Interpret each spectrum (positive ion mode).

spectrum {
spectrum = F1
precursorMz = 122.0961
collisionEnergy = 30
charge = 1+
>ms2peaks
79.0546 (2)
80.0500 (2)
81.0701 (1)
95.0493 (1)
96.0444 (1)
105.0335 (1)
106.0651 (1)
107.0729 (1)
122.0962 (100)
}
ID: The ion is C8H12N+. Estimated probability 0.99. Retention time: 11.8 min.
Peak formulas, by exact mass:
  79.0546: C6H7+ loss of C2H5N
  80.0500: C5H6N+ loss of C3H6
  81.0701: C6H9+ loss of C2H3N
  106.0651: C7H8N+ loss of CH4
  107.0729: C7H9N+•
  122.0962: C8H12N+ precursor

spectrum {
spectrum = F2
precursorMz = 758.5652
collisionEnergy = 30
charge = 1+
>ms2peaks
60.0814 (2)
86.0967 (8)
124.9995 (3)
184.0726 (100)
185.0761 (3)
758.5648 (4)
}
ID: Lipid: PC 34:2 (C42H80NO8P, [M+H]+). Sum composition; the individual chains are not resolved. Retention time: 11.8 min.
Peak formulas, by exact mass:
  86.0967: C5H12N+
  184.0726: C5H15NO4P+
  758.5648: C42H81NO8P+ precursor

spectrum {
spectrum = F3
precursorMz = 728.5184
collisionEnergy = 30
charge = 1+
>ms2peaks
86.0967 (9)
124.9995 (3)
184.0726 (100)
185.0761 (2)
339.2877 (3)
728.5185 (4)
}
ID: The ion is C38H76NNaO8P+. Class: Glycerophospholipids. This ion alone may not settle the call. Estimated probability 0.97. Retention time: 11.8 min.
Peak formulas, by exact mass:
  86.0967: C5H12N+
  728.5185: C38H76NNaO8P+ precursor

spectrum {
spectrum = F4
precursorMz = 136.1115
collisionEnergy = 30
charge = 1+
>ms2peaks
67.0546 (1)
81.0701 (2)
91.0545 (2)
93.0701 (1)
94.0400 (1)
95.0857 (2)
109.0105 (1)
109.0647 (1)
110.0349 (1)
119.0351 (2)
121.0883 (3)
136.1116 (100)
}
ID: The ion is C9H14N+. Estimated probability 1.00. Retention time: 11.8 min.
Peak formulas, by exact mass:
  67.0546: C5H7+ loss of C4H7N
  81.0701: C6H9+ loss of C3H5N
  91.0545: C7H7+ loss of C2H7N
  93.0701: C7H9+ loss of C2H5N
  95.0857: C7H11+ loss of C2H3N
  121.0883: C8H11N+•
  136.1116: C9H14N+ precursor

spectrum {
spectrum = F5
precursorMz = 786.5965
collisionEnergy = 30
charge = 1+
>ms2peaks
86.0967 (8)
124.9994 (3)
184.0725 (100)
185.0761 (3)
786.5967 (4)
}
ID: Level 3: PC 36:2 | C44H84NO8P | [M+H]+. Retention time: 11.8 min.
Peak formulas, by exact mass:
  86.0967: C5H12N+
  184.0725: C5H15NO4P+
  786.5967: C44H85NO8P+ precursor

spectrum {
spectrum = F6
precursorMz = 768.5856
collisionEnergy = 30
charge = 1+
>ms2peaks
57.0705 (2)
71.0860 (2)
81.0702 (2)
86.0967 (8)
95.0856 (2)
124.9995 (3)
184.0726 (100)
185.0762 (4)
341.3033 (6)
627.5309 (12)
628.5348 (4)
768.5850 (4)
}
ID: Level 3: PC O-36:4 | C44H82NO7P | [M+H]+. Only the total of carbons and double bonds is known. Retention time: 11.8 min.
Peak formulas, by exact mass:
  86.0967: C5H12N+
  184.0726: C5H15NO4P+
  768.5850: C44H83NO7P+ precursor

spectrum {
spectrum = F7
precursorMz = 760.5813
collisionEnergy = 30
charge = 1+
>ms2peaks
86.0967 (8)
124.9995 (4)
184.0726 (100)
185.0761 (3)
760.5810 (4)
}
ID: Level 3: PC 34:1 | C42H82NO8P | [M+H]+. Retention time: 11.8 min.
Peak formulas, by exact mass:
  86.0967: C5H12N+
  184.0726: C5H15NO4P+
  760.5810: C42H83NO8P+ precursor

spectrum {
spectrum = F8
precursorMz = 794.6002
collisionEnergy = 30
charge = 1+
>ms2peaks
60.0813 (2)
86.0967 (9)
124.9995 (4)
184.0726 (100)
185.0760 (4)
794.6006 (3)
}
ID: Lipid: PC O-38:5 (C46H84NO7P, [M+H]+). Retention time: 11.8 min.
Peak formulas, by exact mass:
  86.0967: C5H12N+
  184.0726: C5H15NO4P+
  794.6006: C46H85NO7P+ precursor

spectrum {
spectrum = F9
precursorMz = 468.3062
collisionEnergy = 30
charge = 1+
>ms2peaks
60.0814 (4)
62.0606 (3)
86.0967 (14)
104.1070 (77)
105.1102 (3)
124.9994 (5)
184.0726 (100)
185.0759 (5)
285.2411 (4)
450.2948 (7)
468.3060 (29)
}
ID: Level 3: LPC 14:0 | C22H46NO7P | [M+H]+. Retention time: 11.8 min.
Peak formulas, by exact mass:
  60.0814: C3H10N+
  86.0967: C5H12N+
  104.1070: C5H14NO+
  124.9994: C2H6O4P+
  184.0726: C5H15NO4P+
  468.3060: C22H47NO7P+ precursor

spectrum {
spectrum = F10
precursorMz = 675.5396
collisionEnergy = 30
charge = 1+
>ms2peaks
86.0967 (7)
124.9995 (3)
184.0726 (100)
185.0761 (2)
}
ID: Fragments are those of a sphingomyelin. Mass fits SM 32:1;O2, C37H75N2O6P, as [M+H]+. Retention time: 11.8 min.
Peak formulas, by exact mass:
  86.0967: C5H12N+
  184.0726: C5H15NO4P+

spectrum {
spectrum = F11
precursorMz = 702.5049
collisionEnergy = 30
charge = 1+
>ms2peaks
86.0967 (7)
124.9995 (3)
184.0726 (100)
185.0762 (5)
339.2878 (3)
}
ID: C38H73NO8P+; most likely C38H72NO8P as [M+H]+. No structure assigned. Class: Glycerophospholipids. Estimated probability 1.00. Retention time: 11.8 min.
Peak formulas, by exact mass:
  86.0967: C5H12N+
  184.0726: C5H15NO4P+

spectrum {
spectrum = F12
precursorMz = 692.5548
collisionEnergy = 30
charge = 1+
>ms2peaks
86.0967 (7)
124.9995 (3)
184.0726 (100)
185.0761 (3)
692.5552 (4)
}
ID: [M+H]+ of PC O-30:0, C38H78NO7P (rule-based lipid annotation). Sum composition; the individual chains are not resolved. Retention time: 11.8 min.
Peak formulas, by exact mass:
  86.0967: C5H12N+
  184.0726: C5H15NO4P+
  692.5552: C38H79NO7P+ precursor

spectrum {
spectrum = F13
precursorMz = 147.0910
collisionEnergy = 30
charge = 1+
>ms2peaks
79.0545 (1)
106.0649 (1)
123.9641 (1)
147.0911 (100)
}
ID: The ion is C9H11N2+. Estimated probability 0.97. Retention time: 11.9 min.
Peak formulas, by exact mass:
  79.0545: C6H7+ loss of C3H4N2
  106.0649: C7H8N+ loss of C2H3N
  147.0911: C9H11N2+ precursor

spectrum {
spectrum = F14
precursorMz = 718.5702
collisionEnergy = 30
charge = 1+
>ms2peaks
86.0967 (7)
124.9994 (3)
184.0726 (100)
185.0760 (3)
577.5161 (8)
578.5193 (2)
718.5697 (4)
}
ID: ether phosphatidylcholine; PC O-32:1; C40H80NO7P; [M+H]+. Retention time: 11.8 min.
Peak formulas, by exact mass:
  86.0967: C5H12N+
  184.0726: C5H15NO4P+
  718.5697: C40H81NO7P+ precursor

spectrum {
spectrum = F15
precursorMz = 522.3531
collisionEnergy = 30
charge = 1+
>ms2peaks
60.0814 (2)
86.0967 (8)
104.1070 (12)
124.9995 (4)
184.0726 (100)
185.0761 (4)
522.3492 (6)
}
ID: lysophosphatidylcholine; LPC 18:1; C26H52NO7P; [M+H]+. Retention time: 11.8 min.
Peak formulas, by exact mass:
  86.0967: C5H12N+
  104.1070: C5H14NO+
  184.0726: C5H15NO4P+
  522.3492: C26H53NO7P+ precursor

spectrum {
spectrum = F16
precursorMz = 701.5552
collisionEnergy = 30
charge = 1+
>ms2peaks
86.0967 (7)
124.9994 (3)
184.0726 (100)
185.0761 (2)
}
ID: Fragments are those of a sphingomyelin. Mass fits SM 34:2;O2, C39H77N2O6P, as [M+H]+. Retention time: 11.8 min.
Peak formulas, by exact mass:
  86.0967: C5H12N+
  184.0726: C5H15NO4P+

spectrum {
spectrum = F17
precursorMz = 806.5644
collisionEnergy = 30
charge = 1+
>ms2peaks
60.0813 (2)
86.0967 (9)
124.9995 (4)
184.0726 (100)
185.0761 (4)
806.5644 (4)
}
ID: [M+H]+ of PC 38:6, C46H80NO8P (rule-based lipid annotation). Retention time: 11.8 min.
Peak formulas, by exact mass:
  86.0967: C5H12N+
  124.9995: C2H6O4P+
  184.0726: C5H15NO4P+
  806.5644: C46H81NO8P+ precursor

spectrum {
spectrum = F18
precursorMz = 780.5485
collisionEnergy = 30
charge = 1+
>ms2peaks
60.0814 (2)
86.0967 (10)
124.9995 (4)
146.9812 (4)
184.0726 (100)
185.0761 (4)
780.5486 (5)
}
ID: C44H79NO8P+; most likely C44H78NO8P as [M+H]+. No structure assigned. Class: Glycerophospholipids. Estimated probability 0.99. Retention time: 11.8 min.
Peak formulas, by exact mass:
  86.0967: C5H12N+
  184.0726: C5H15NO4P+
  780.5486: C44H79NO8P+ precursor

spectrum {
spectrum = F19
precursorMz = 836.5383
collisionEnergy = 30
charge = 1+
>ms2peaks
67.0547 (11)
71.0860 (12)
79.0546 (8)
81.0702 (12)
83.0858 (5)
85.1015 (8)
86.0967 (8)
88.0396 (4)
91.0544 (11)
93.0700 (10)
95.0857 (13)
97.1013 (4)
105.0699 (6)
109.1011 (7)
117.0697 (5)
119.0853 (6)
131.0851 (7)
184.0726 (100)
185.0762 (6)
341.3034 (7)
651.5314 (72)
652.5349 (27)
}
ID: Fragments are those of a phosphatidylserine. Mass fits PS 40:6, C46H78NO10P, as [M+H]+. Retention time: 11.8 min.
Peak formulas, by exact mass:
  67.0547: C5H7+
  71.0860: C5H11+
  79.0546: C6H7+
  81.0702: C6H9+
  83.0858: C6H11+
  85.1015: C6H13+
  88.0396: C3H6NO2+
  91.0544: C7H7+
  93.0700: C7H9+
  95.0857: C7H11+
  97.1013: C7H13+
  105.0699: C8H9+
  109.1011: C8H13+
  117.0697: C9H9+
  119.0853: C9H11+
  131.0851: C10H11+
  341.3034: C21H41O3+

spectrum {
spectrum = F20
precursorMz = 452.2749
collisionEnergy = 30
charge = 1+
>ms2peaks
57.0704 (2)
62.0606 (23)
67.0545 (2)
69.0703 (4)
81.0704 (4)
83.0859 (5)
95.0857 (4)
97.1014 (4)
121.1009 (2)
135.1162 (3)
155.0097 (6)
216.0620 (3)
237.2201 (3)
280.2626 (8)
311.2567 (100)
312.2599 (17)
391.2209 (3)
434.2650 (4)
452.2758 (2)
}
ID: [M+H]+ of LPE 16:1, C21H42NO7P (rule-based lipid annotation). Retention time: 11.8 min.
Peak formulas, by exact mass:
  62.0606: C2H8NO+
  69.0703: C5H9+
  81.0704: C6H9+
  83.0859: C6H11+
  155.0097: C3H8O5P+
  280.2626: C18H34NO+
  311.2567: C19H35O3+
  434.2650: C21H41NO6P+ loss of H2O
  452.2758: C21H43NO7P+ precursor

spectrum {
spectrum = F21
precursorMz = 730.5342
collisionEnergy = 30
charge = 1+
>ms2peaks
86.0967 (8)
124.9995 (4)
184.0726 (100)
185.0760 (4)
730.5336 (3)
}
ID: Fragments are those of a phosphatidylcholine. Mass fits PC 32:2, C40H76NO8P, as [M+H]+. Retention time: 11.8 min.
Peak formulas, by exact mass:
  86.0967: C5H12N+
  184.0726: C5H15NO4P+
  730.5336: C40H77NO8P+ precursor

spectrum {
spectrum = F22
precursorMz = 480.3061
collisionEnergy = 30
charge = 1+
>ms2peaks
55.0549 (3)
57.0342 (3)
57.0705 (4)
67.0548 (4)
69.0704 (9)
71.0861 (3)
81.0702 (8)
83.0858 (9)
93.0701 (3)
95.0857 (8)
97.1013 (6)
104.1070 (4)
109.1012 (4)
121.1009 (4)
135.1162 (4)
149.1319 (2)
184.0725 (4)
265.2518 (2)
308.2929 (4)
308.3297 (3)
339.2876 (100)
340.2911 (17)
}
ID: Lipid: LPE 18:1 (C23H46NO7P, [M+H]+). Retention time: 11.8 min.
Peak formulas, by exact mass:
  67.0548: C5H7+
  69.0704: C5H9+
  81.0702: C6H9+
  83.0858: C6H11+
  95.0857: C7H11+
  97.1013: C7H13+
  109.1012: C8H13+
  121.1009: C9H13+
  135.1162: C10H15+

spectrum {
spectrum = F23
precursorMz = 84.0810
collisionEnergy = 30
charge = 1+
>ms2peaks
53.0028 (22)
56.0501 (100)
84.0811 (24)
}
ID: The ion is C5H10N+. Estimated probability 0.91. Retention time: 11.8 min.
Possible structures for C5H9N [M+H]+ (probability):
  Pentanenitrile, CCCCC#N 0.31
  2-methyl-3-methylideneazetidine, C=C1CNC1C 0.04
  not listed 0.65
Peak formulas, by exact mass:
  56.0501: C3H6N+ loss of C2H4
  84.0811: C5H10N+ precursor

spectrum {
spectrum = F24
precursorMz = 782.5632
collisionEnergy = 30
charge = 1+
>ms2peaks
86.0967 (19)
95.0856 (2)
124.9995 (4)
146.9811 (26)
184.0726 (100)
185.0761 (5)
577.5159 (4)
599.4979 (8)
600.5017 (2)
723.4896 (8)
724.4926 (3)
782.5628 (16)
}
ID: The ion is C42H82NNaO8P+. Class: Glycerophospholipids. Estimated probability 0.95. Retention time: 11.8 min.
Peak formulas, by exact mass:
  86.0967: C5H12N+
  146.9811: C2H5NaO4P+
  782.5628: C42H82NNaO8P+ precursor

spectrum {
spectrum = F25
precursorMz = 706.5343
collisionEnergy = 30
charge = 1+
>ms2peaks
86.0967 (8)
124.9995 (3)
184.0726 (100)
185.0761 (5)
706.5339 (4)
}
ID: PC 30:0, C38H76NO8P, [M+H]+; phosphatidylcholine by its class-specific fragments. Retention time: 11.8 min.
Peak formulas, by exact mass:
  86.0967: C5H12N+
  184.0726: C5H15NO4P+
  706.5339: C38H77NO8P+ precursor

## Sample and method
Organism: Homo sapiens
Method: positive mode, HSS T3 reversed phase
Strain: RKO
Genotype: SIRT3 knockdown (shSIRT3)
Time: 72 h pyruvate deprivation
Treatment: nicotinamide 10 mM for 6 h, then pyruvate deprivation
Material: colorectal cancer cells
Project: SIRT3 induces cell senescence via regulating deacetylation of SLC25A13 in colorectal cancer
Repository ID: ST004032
